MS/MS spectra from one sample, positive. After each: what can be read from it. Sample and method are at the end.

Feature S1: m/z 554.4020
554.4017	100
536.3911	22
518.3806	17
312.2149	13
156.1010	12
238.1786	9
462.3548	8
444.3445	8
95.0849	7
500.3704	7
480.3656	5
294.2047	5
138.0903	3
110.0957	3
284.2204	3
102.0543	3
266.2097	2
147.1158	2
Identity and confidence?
The ion is C31H56NO7+. Estimated probability 0.91. Retention time: 439 s.
Annotated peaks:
- 95.0849: C7H11+
- 102.0543: C4H8NO2+
- 110.0957: C7H12N+
- 138.0903: C8H12NO+
- 147.1158: C11H15+
- 156.1010: C8H14NO2+
- 238.1786: C14H24NO2+
- 266.2097: C16H28NO2+
- 284.2204: C16H30NO3+
- 294.2047: C17H28NO3+
- 312.2149: C17H30NO4+
- 444.3445: C28H46NO3+
- 462.3548: C28H48NO4+ (C3H8O3 lost)
- 480.3656: C28H50NO5+ (C3H6O2 lost)
- 500.3704: C31H50NO4+ (3 H2O lost)
- 518.3806: C31H52NO5+ (2 H2O lost)
- 536.3911: C31H54NO6+ (H2O lost)
- 554.4017: C31H56NO7+ precursor

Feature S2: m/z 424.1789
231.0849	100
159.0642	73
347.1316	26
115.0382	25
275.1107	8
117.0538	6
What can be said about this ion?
Likely formula C17H26O11 ([M+NH4]+, ion C17H30NO11+). Likely class: Carboxylic acids and derivatives. Estimated probability 0.99. Retention time: 443 s.
Annotated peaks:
- 115.0382: C5H7O3+
- 117.0538: C5H9O3+
- 159.0642: C7H11O4+
- 231.0849: C10H15O6+
- 275.1107: C12H19O7+
- 347.1316: C15H23O9+ (C2H7NO2 lost)

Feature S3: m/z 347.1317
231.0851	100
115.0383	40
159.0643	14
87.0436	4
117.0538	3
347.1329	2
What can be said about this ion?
Best ion formula, uncertain: C15H23O9+. Estimated probability 0.68. Retention time: 445 s.
Annotated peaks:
- 115.0383: C5H7O3+
- 159.0643: C7H11O4+
- 231.0851: C10H15O6+
- 347.1329: C15H23O9+ precursor

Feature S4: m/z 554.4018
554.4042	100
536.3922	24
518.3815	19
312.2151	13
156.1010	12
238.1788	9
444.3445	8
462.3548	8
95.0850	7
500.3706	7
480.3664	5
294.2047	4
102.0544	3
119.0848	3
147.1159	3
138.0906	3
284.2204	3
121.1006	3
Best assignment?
Likely formula C31H55NO7 ([M+H]+, ion C31H56NO7+). Estimated probability 0.89. Retention time: 445 s.
Annotated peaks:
- 95.0850: C7H11+
- 102.0544: C4H8NO2+
- 119.0848: C9H11+
- 121.1006: C9H13+
- 138.0906: C8H12NO+
- 147.1159: C11H15+
- 156.1010: C8H14NO2+
- 238.1788: C14H24NO2+
- 284.2204: C16H30NO3+
- 294.2047: C17H28NO3+
- 312.2151: C17H30NO4+
- 444.3445: C28H46NO3+
- 462.3548: C28H48NO4+ (C3H8O3 lost)
- 480.3664: C28H50NO5+ (C3H6O2 lost)
- 500.3706: C31H50NO4+ (3 H2O lost)
- 518.3815: C31H52NO5+ (2 H2O lost)
- 536.3922: C31H54NO6+ (H2O lost)
- 554.4042: C31H56NO7+ precursor

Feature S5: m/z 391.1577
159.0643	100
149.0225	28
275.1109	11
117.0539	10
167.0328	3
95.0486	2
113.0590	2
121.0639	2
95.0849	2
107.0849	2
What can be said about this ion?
Best ion formula, uncertain: C17H27O10+. Another ion of the same compound would help confirm this. Estimated probability 0.89. Retention time: 446 s.
Annotated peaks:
- 117.0539: C5H9O3+
- 149.0225: C8H5O3+
- 159.0643: C7H11O4+
- 275.1109: C12H19O7+

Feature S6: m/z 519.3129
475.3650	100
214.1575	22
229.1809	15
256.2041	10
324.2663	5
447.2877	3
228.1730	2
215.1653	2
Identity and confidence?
No confident match or formula. Retention time: 449 s.

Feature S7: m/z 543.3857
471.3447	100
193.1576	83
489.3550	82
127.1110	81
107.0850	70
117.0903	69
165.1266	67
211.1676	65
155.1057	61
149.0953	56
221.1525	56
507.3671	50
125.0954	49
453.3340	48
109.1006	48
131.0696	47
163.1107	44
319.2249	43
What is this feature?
Likely formula C30H54O8 ([M+H]+, ion C30H55O8+). Estimated probability 0.91. Retention time: 452 s.
Annotated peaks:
- 107.0850: C8H11+
- 109.1006: C8H13+
- 117.0903: C6H13O2+
- 125.0954: C8H13O+
- 127.1110: C8H15O+
- 131.0696: C6H11O3+
- 149.0953: C10H13O+
- 155.1057: C9H15O2+
- 163.1107: C11H15O+
- 165.1266: C11H17O+
- 193.1576: C13H21O+
- 211.1676: C13H23O2+
- 221.1525: C14H21O2+
- 453.3340: C30H45O3+ (H10O5 lost)
- 471.3447: C30H47O4+ (H8O4 lost)
- 489.3550: C30H49O5+ (3 H2O lost)

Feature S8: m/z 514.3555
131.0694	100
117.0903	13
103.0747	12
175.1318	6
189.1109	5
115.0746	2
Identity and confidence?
Likely formula C24H48O10 ([M+NH4]+, ion C24H52NO10+). Likely class: Organooxygen compounds. Estimated probability 0.98. Retention time: 452 s.
Possible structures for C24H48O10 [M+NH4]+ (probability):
- CC(O)COC(C)COC(C)COC(C)COC(C)COC(C)COC(C)COC(C)C(=O)O (in silico) 13%
- CC(O)COC(C)COC(C)COC(C)COC(C)COC(C)COC(C)COCCC(=O)O 10%
- CC(O)COC(C)COC(C)COC(C)C(=O)OC(C)COC(C)COC(C)COC(C)CO 4%
- not listed 73%
Annotated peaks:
- 103.0747: C5H11O2+
- 117.0903: C6H13O2+
- 131.0694: C6H11O3+
- 175.1318: C9H19O3+
- 189.1109: C9H17O4+

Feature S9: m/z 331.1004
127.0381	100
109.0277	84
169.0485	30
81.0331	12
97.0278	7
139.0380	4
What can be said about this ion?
The ion is C14H19O9+. Likely class: Carboxylic acids and derivatives. Estimated probability 1.00. Retention time: 454 s.
Possible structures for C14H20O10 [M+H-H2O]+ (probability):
- CC(=O)OCC1OC(O)C(OC(C)=O)C(OC(C)=O)C1OC(C)=O 18%
- not listed 82%
Annotated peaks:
- 81.0331: C5H5O+
- 97.0278: C5H5O2+
- 109.0277: C6H5O2+
- 127.0381: C6H7O3+
- 139.0380: C7H7O3+
- 169.0485: C8H9O4+

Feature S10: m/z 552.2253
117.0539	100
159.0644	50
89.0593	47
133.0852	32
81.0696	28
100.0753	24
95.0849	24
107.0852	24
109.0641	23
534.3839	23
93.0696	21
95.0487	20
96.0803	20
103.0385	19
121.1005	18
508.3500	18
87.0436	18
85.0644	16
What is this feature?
Precursor ion composition C23H38NO14+; no structure assigned. Retention time: 454 s.
Annotated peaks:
- 81.0696: C6H9+
- 85.0644: C5H9O+
- 87.0436: C4H7O2+
- 89.0593: C4H9O2+
- 93.0696: C7H9+
- 95.0487: C6H7O+
- 95.0849: C7H11+
- 103.0385: C4H7O3+
- 107.0852: C8H11+
- 109.0641: C7H9O+
- 117.0539: C5H9O3+
- 121.1005: C9H13+
- 133.0852: C6H13O3+
- 159.0644: C7H11O4+

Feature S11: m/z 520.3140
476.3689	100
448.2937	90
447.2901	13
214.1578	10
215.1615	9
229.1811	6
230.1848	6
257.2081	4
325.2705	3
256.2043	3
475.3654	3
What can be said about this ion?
Unassigned. Retention time: 455 s.

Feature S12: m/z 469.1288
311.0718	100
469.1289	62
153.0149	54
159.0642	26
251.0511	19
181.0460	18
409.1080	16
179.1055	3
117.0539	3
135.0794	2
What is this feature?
Likely formula C19H26O12 ([M+Na]+, ion C19H26NaO12+). Estimated probability 0.99. Retention time: 458 s.
Annotated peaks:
- 153.0149: C5H6NaO4+
- 159.0642: C7H11O4+
- 181.0460: C7H10NaO4+
- 251.0511: C10H12NaO6+
- 311.0718: C12H16NaO8+
- 409.1080: C17H22NaO10+ (C2H4O2 lost)
- 469.1289: C19H26NaO12+ precursor

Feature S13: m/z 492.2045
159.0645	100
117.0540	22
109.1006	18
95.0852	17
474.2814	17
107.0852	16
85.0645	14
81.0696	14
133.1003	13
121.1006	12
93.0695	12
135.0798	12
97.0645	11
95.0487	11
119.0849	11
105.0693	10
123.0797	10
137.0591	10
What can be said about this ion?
Best ion formula, uncertain: C21H34NO12+. Estimated probability 0.80. Retention time: 459 s.
Annotated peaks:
- 81.0696: C6H9+
- 85.0645: C5H9O+
- 93.0695: C7H9+
- 95.0487: C6H7O+
- 95.0852: C7H11+
- 97.0645: C6H9O+
- 105.0693: C8H9+
- 107.0852: C8H11+
- 109.1006: C8H13+
- 117.0540: C5H9O3+
- 119.0849: C9H11+
- 121.1006: C9H13+
- 123.0797: C8H11O+
- 133.1003: C10H13+
- 135.0798: C9H11O+
- 137.0591: C8H9O2+
- 159.0645: C7H11O4+

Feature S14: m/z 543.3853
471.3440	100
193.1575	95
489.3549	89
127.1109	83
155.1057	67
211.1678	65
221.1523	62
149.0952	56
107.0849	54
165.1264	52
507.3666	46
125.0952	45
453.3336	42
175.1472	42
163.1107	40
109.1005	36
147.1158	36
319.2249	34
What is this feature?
Likely formula C30H54O8 ([M+H]+, ion C30H55O8+). Likely class: Prenol lipids. Estimated probability 0.93. Retention time: 463 s.
Annotated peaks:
- 107.0849: C8H11+
- 109.1005: C8H13+
- 125.0952: C8H13O+
- 127.1109: C8H15O+
- 147.1158: C11H15+
- 149.0952: C10H13O+
- 155.1057: C9H15O2+
- 163.1107: C11H15O+
- 165.1264: C11H17O+
- 175.1472: C13H19+
- 193.1575: C13H21O+
- 211.1678: C13H23O2+
- 221.1523: C14H21O2+
- 453.3336: C30H45O3+ (H10O5 lost)
- 471.3440: C30H47O4+ (H8O4 lost)
- 489.3549: C30H49O5+ (3 H2O lost)

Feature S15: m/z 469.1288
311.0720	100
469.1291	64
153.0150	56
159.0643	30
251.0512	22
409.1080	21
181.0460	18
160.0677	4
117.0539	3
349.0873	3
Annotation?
Likely formula C19H26O12 ([M+Na]+, ion C19H26NaO12+). Likely class: Carboxylic acids and derivatives. Estimated probability 0.99. Retention time: 465 s.
Annotated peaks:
- 153.0150: C5H6NaO4+
- 159.0643: C7H11O4+
- 181.0460: C7H10NaO4+
- 251.0512: C10H12NaO6+
- 311.0720: C12H16NaO8+
- 409.1080: C17H22NaO10+ (C2H4O2 lost)
- 469.1291: C19H26NaO12+ precursor

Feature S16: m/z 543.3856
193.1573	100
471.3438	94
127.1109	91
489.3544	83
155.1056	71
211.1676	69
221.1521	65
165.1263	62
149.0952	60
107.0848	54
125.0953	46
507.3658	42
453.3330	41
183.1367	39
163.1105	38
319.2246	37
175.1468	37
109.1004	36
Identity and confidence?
Likely formula C30H54O8 ([M+H]+, ion C30H55O8+). Likely class: Prenol lipids. Estimated probability 0.93. Retention time: 473 s.
Annotated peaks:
- 107.0848: C8H11+
- 109.1004: C8H13+
- 125.0953: C8H13O+
- 127.1109: C8H15O+
- 149.0952: C10H13O+
- 155.1056: C9H15O2+
- 163.1105: C11H15O+
- 165.1263: C11H17O+
- 175.1468: C13H19+
- 183.1367: C11H19O2+
- 193.1573: C13H21O+
- 211.1676: C13H23O2+
- 221.1521: C14H21O2+
- 453.3330: C30H45O3+ (H10O5 lost)
- 471.3438: C30H47O4+ (H8O4 lost)
- 489.3544: C30H49O5+ (3 H2O lost)
- 507.3658: C30H51O6+ (2 H2O lost)

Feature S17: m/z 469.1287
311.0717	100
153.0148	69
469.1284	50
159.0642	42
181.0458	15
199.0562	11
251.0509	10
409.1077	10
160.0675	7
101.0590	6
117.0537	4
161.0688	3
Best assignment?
Likely formula C19H26O12 ([M+Na]+, ion C19H26NaO12+). Estimated probability 0.98. Retention time: 473 s.
Annotated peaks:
- 101.0590: C5H9O2+
- 153.0148: C5H6NaO4+
- 159.0642: C7H11O4+
- 181.0458: C7H10NaO4+
- 199.0562: C7H12NaO5+
- 251.0509: C10H12NaO6+
- 311.0717: C12H16NaO8+
- 409.1077: C17H22NaO10+ (C2H4O2 lost)
- 469.1284: C19H26NaO12+ precursor

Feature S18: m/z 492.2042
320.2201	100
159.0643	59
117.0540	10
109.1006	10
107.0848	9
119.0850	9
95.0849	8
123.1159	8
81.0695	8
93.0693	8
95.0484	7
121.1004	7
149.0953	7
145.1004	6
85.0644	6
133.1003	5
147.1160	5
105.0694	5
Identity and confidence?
Best ion formula, uncertain: C21H34NO12+. Estimated probability 0.80. Retention time: 475 s.
Annotated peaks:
- 81.0695: C6H9+
- 85.0644: C5H9O+
- 93.0693: C7H9+
- 95.0484: C6H7O+
- 95.0849: C7H11+
- 105.0694: C8H9+
- 107.0848: C8H11+
- 109.1006: C8H13+
- 117.0540: C5H9O3+
- 119.0850: C9H11+
- 121.1004: C9H13+
- 123.1159: C9H15+
- 133.1003: C10H13+
- 145.1004: C11H13+
- 147.1160: C11H15+
- 149.0953: C10H13O+
- 159.0643: C7H11O4+

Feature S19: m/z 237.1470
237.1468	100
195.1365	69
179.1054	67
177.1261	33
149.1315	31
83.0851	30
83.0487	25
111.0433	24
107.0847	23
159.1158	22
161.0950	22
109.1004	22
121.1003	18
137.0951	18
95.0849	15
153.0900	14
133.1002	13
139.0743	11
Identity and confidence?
Likely formula C14H20O3 ([M+H]+, ion C14H21O3+). Estimated probability 0.78. Retention time: 480 s.
Annotated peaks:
- 83.0487: C5H7O+
- 83.0851: C6H11+
- 95.0849: C7H11+
- 107.0847: C8H11+
- 109.1004: C8H13+
- 111.0433: C6H7O2+
- 121.1003: C9H13+
- 133.1002: C10H13+
- 137.0951: C9H13O+
- 139.0743: C8H11O2+ (C6H10O lost)
- 149.1315: C11H17+ (C3H4O3 lost)
- 153.0900: C9H13O2+ (C5H8O lost)
- 159.1158: C12H15+ (C2H6O3 lost)
- 161.0950: C11H13O+ (C3H8O2 lost)
- 177.1261: C12H17O+ (C2H4O2 lost)
- 179.1054: C11H15O2+ (C3H6O lost)
- 195.1365: C12H19O2+ (C2H2O lost)
- 237.1468: C14H21O3+ precursor

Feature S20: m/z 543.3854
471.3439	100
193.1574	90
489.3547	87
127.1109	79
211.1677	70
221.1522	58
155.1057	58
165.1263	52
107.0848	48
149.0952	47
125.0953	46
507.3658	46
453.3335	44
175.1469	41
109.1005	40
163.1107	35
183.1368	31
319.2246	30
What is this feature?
Likely formula C30H54O8 ([M+H]+, ion C30H55O8+). Likely class: Prenol lipids. Estimated probability 0.93. Retention time: 480 s.
Annotated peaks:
- 107.0848: C8H11+
- 109.1005: C8H13+
- 125.0953: C8H13O+
- 127.1109: C8H15O+
- 149.0952: C10H13O+
- 155.1057: C9H15O2+
- 163.1107: C11H15O+
- 165.1263: C11H17O+
- 175.1469: C13H19+
- 183.1368: C11H19O2+
- 193.1574: C13H21O+
- 211.1677: C13H23O2+
- 221.1522: C14H21O2+
- 453.3335: C30H45O3+ (H10O5 lost)
- 471.3439: C30H47O4+ (H8O4 lost)
- 489.3547: C30H49O5+ (3 H2O lost)
- 507.3658: C30H51O6+ (2 H2O lost)

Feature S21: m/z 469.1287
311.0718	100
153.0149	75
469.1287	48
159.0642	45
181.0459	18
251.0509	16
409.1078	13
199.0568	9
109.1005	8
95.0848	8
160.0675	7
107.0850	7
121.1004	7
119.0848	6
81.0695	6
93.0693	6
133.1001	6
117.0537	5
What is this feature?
Likely formula C19H26O12 ([M+Na]+, ion C19H26NaO12+). Likely class: Carboxylic acids and derivatives. Estimated probability 0.97. Retention time: 485 s.
Annotated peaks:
- 81.0695: C6H9+
- 93.0693: C7H9+
- 95.0848: C7H11+
- 107.0850: C8H11+
- 109.1005: C8H13+
- 117.0537: C5H9O3+
- 119.0848: C9H11+
- 121.1004: C9H13+
- 133.1001: C10H13+
- 153.0149: C5H6NaO4+
- 159.0642: C7H11O4+
- 181.0459: C7H10NaO4+
- 199.0568: C7H12NaO5+
- 251.0509: C10H12NaO6+
- 311.0718: C12H16NaO8+
- 409.1078: C17H22NaO10+ (C2H4O2 lost)
- 469.1287: C19H26NaO12+ precursor

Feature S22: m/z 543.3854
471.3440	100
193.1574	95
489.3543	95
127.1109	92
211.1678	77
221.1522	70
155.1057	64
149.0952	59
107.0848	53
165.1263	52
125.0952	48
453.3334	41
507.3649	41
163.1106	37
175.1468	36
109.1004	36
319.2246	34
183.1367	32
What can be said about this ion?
Likely formula C30H54O8 ([M+H]+, ion C30H55O8+). Likely class: Prenol lipids. Estimated probability 0.93. Retention time: 487 s.
Annotated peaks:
- 107.0848: C8H11+
- 109.1004: C8H13+
- 125.0952: C8H13O+
- 127.1109: C8H15O+
- 149.0952: C10H13O+
- 155.1057: C9H15O2+
- 163.1106: C11H15O+
- 165.1263: C11H17O+
- 175.1468: C13H19+
- 183.1367: C11H19O2+
- 193.1574: C13H21O+
- 211.1678: C13H23O2+
- 221.1522: C14H21O2+
- 453.3334: C30H45O3+ (H10O5 lost)
- 471.3440: C30H47O4+ (H8O4 lost)
- 489.3543: C30H49O5+ (3 H2O lost)
- 507.3649: C30H51O6+ (2 H2O lost)

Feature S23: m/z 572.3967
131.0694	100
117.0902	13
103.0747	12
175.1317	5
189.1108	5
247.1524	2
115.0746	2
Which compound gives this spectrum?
Likely formula C27H54O11 ([M+NH4]+, ion C27H58NO11+). Likely class: Organooxygen compounds. Estimated probability 0.99. Retention time: 491 s.
Possible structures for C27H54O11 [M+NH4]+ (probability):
- CC(O)COC(C)COC(C)COC(C)COC(C)COC(C)COC(C)COC(C)COC(C)C(=O)O (in silico) 21%
- CC(O)COC(C)COC(C)COC(C)C(=O)OC(C)COC(C)COC(C)COC(C)COC(C)CO 6%
- CC(O)COC(C)COC(C)COC(C)COC(C)COC(C)COC(C)COC(C)COCCC(=O)O 4%
- not listed 69%
Annotated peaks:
- 103.0747: C5H11O2+
- 117.0902: C6H13O2+
- 131.0694: C6H11O3+
- 175.1317: C9H19O3+
- 189.1108: C9H17O4+

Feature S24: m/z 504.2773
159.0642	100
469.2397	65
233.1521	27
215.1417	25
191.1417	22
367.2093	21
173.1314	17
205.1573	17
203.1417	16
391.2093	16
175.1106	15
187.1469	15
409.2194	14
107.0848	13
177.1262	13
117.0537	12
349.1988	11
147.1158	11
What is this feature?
Likely formula C24H38O10 ([M+NH4]+, ion C24H42NO10+). Estimated probability 0.99. Retention time: 492 s.
Annotated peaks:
- 107.0848: C8H11+
- 117.0537: C5H9O3+
- 147.1158: C11H15+
- 159.0642: C7H11O4+
- 173.1314: C13H17+
- 175.1106: C12H15O+
- 177.1262: C12H17O+
- 187.1469: C14H19+
- 191.1417: C13H19O+
- 203.1417: C14H19O+
- 205.1573: C14H21O+
- 215.1417: C15H19O+
- 233.1521: C15H21O2+
- 367.2093: C20H31O6+
- 391.2093: C22H31O6+
- 409.2194: C22H33O7+ (C2H9NO3 lost)
- 469.2397: C24H37O9+ (H2O + NH3 lost)

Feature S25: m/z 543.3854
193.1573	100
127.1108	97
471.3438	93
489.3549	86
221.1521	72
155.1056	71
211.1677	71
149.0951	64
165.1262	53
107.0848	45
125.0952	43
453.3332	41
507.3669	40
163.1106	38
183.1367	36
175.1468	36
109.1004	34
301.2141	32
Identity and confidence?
Likely formula C30H54O8 ([M+H]+, ion C30H55O8+). Likely class: Prenol lipids. Estimated probability 0.93. Retention time: 493 s.
Annotated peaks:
- 107.0848: C8H11+
- 109.1004: C8H13+
- 125.0952: C8H13O+
- 127.1108: C8H15O+
- 149.0951: C10H13O+
- 155.1056: C9H15O2+
- 163.1106: C11H15O+
- 165.1262: C11H17O+
- 175.1468: C13H19+
- 183.1367: C11H19O2+
- 193.1573: C13H21O+
- 211.1677: C13H23O2+
- 221.1521: C14H21O2+
- 453.3332: C30H45O3+ (H10O5 lost)
- 471.3438: C30H47O4+ (H8O4 lost)
- 489.3549: C30H49O5+ (3 H2O lost)

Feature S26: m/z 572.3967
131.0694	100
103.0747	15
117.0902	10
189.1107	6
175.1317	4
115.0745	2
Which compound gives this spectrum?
Likely formula C27H54O11 ([M+NH4]+, ion C27H58NO11+). Likely class: Organooxygen compounds. Estimated probability 0.99. Retention time: 497 s.
Possible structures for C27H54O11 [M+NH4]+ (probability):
- CC(O)COC(C)COC(C)COC(C)COC(C)COC(C)COC(C)COC(C)COC(C)C(=O)O (in silico) 21%
- CC(O)COC(C)COC(C)COC(C)C(=O)OC(C)COC(C)COC(C)COC(C)COC(C)CO 6%
- CC(O)COC(C)COC(C)COC(C)COC(C)COC(C)COC(C)COC(C)COCCC(=O)O 4%
- not listed 69%
Annotated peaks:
- 103.0747: C5H11O2+
- 117.0902: C6H13O2+
- 131.0694: C6H11O3+
- 175.1317: C9H19O3+
- 189.1107: C9H17O4+

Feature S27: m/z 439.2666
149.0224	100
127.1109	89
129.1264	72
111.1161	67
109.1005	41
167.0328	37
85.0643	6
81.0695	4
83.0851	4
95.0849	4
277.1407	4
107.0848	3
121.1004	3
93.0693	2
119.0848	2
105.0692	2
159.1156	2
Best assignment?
Likely formula C24H38O7 ([M+H]+, ion C24H39O7+). Estimated probability 0.98. Retention time: 498 s.
Annotated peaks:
- 81.0695: C6H9+
- 83.0851: C6H11+
- 85.0643: C5H9O+
- 95.0849: C7H11+
- 109.1005: C8H13+
- 111.1161: C8H15+
- 127.1109: C8H15O+
- 129.1264: C8H17O+
- 149.0224: C8H5O3+
- 167.0328: C8H7O4+

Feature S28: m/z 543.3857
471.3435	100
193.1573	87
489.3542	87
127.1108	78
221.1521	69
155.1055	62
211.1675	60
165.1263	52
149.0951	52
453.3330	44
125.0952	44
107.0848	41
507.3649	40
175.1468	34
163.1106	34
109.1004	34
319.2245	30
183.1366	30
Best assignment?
Likely formula C30H54O8 ([M+H]+, ion C30H55O8+). Likely class: Prenol lipids. Estimated probability 0.93. Retention time: 498 s.
Annotated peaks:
- 107.0848: C8H11+
- 109.1004: C8H13+
- 125.0952: C8H13O+
- 127.1108: C8H15O+
- 149.0951: C10H13O+
- 155.1055: C9H15O2+
- 163.1106: C11H15O+
- 165.1263: C11H17O+
- 175.1468: C13H19+
- 183.1366: C11H19O2+
- 193.1573: C13H21O+
- 211.1675: C13H23O2+
- 221.1521: C14H21O2+
- 453.3330: C30H45O3+ (H10O5 lost)
- 471.3435: C30H47O4+ (H8O4 lost)
- 489.3542: C30H49O5+ (3 H2O lost)
- 507.3649: C30H51O6+ (2 H2O lost)

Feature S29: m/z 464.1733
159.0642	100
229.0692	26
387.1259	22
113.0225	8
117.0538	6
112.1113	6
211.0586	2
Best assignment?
The ion is C19H30NO12+. Estimated probability 0.99. Retention time: 502 s.
Annotated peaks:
- 113.0225: C5H5O3+
- 117.0538: C5H9O3+
- 159.0642: C7H11O4+
- 229.0692: C10H13O6+
- 387.1259: C17H23O10+ (C2H7NO2 lost)

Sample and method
Source given for the study: environmental samples
Acquired on: Q Exactive
Study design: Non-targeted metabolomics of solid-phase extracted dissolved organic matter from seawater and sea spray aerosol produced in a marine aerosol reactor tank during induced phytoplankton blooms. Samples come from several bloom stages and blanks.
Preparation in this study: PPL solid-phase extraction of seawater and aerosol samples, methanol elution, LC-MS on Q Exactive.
Run details: extract: PPL solid-phase extraction, methanol elution; time: bloom 2A
Project: IIN - MART2018 Sea Spray Aerosol
Tags: Aerosol, DOM, Sea Spray Aerosol, Non-targted metabolomics
